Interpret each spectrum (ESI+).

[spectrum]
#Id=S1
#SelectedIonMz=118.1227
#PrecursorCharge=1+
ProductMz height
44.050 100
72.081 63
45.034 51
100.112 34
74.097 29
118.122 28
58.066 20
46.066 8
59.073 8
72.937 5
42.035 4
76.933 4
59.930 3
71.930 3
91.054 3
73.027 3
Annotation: Level 2: N,N-Diethylethanolamine | C6H15NO | [M+H]+ | CCN(CC)CCO. (Organic nitrogen compounds > Organonitrogen compounds). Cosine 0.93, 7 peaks.

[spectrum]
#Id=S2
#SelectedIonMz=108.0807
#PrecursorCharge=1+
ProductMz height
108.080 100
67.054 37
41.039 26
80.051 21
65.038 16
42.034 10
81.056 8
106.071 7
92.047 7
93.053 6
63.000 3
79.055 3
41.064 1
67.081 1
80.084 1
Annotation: The ion is C7H10N+. Class: Pyridines and derivatives. Confidence 1.00.

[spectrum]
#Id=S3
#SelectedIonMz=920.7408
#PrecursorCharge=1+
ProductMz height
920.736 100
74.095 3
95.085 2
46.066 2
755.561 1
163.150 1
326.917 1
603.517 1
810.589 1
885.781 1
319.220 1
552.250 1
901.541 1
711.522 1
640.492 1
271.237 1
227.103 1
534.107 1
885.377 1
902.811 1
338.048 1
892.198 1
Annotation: No annotation.

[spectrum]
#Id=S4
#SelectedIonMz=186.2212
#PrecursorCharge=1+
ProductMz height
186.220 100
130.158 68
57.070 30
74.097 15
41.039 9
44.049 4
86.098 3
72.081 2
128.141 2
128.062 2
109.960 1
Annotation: The ion is C12H28N+. Class: Organonitrogen compounds. Confidence 1.00.

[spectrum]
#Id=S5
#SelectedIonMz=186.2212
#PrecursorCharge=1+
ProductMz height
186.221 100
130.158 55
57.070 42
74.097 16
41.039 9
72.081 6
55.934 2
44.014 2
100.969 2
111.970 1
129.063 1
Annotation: The ion is C12H28N+. Class: Organonitrogen compounds. Confidence 1.00.

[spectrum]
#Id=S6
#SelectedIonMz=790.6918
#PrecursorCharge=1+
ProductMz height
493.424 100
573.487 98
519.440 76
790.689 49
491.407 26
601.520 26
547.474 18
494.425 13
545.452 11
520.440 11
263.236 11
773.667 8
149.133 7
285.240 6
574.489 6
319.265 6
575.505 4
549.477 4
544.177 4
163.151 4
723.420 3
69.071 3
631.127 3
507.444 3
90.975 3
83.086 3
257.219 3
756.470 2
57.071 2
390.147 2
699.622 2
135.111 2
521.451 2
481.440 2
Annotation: Level 3: TG 46:3 | C49H88O6 | [M+NH4]+.

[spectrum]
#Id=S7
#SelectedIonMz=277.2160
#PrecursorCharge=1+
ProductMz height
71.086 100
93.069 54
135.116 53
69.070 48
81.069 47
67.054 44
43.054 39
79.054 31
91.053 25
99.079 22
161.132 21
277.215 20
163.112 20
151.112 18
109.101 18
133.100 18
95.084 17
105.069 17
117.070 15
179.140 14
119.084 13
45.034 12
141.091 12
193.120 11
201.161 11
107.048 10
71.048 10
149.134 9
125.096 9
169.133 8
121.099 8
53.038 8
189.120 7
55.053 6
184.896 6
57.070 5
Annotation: The ion is C18H29O2+. Confidence 1.00.

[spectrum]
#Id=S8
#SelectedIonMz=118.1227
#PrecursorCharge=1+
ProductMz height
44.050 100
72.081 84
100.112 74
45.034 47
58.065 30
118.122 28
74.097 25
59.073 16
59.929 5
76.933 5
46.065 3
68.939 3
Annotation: C6H15NO, seen as [M+H]+. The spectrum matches N,N-Diethylethanolamine, CCN(CC)CCO (MSI level 2). No standard was run, so an isomer is possible. (Organic nitrogen compounds > Organonitrogen compounds). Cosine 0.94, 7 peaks.

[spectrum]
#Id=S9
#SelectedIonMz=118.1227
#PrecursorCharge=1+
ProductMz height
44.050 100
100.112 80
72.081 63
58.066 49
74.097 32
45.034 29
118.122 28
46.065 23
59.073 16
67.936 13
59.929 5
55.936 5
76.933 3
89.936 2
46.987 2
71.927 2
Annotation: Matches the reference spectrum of N,N-Diethylethanolamine. Formula C6H15NO, ion [M+H]+, structure CCN(CC)CCO. Class: Organonitrogen compounds. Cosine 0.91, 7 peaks.

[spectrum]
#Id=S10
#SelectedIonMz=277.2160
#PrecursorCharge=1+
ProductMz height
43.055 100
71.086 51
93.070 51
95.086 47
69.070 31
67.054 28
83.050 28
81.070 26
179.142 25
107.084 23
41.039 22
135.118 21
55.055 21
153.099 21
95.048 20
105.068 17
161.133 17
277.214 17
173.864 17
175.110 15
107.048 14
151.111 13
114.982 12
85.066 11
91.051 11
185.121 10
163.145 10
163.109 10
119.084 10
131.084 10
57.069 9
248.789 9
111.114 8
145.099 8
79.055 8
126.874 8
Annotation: The ion is C18H29O2+. Confidence 1.00.

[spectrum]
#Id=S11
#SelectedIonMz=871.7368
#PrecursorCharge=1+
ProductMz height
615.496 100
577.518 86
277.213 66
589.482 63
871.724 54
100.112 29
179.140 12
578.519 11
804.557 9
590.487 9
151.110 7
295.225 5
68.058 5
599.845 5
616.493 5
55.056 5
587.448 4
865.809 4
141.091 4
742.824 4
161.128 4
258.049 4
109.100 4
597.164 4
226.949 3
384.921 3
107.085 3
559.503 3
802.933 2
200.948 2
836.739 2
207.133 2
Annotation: No annotation.

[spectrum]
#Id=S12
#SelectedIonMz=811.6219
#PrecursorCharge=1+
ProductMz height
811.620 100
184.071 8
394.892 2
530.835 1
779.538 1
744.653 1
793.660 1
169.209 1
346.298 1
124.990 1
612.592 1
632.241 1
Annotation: Unknown.

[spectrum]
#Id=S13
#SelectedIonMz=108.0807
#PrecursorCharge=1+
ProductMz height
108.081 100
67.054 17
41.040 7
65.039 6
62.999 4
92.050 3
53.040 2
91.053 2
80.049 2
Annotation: The ion is C7H10N+. Class: Pyridines and derivatives. Confidence 1.00.

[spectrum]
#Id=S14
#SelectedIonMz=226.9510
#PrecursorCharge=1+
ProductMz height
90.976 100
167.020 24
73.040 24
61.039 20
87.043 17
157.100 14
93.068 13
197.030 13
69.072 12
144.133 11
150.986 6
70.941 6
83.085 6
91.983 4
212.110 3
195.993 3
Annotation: No confident match or formula.

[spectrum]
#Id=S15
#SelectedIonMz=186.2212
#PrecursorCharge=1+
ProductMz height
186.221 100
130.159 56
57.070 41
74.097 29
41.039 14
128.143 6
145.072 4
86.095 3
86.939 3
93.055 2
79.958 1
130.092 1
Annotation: The ion is C12H28N+. Class: Organonitrogen compounds. Confidence 1.00.

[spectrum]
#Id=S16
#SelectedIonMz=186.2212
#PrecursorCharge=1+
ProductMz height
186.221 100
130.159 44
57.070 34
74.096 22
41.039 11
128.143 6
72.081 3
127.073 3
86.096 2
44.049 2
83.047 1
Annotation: Level 2: Tributylamine | C12H27N | [M+H]+ | CCCCN(CCCC)CCCC. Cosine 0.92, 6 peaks.

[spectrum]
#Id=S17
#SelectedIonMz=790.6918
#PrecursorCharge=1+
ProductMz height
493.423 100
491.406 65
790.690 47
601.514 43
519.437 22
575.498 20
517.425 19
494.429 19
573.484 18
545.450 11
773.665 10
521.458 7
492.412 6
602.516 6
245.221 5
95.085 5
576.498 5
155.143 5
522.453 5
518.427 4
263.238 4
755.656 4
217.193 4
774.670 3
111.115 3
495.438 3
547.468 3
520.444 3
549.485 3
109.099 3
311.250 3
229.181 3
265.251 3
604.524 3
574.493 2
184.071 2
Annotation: triacylglycerol; TG 46:3; C49H88O6; [M+NH4]+. Sum composition; the individual chains are not resolved.

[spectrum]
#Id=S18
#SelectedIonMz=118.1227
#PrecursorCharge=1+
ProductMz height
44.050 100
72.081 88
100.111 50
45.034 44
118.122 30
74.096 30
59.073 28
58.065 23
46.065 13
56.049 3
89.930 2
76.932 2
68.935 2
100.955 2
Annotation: C6H15NO, seen as [M+H]+. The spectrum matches N,N-Diethylethanolamine, CCN(CC)CCO (MSI level 2). Stereochemistry is not determined. Belongs to Organic nitrogen compounds > Organonitrogen compounds. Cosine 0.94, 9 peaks.

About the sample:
Organism: Homo sapiens
Mass spectrometer: 6545 Q-TOF LC/MS
Study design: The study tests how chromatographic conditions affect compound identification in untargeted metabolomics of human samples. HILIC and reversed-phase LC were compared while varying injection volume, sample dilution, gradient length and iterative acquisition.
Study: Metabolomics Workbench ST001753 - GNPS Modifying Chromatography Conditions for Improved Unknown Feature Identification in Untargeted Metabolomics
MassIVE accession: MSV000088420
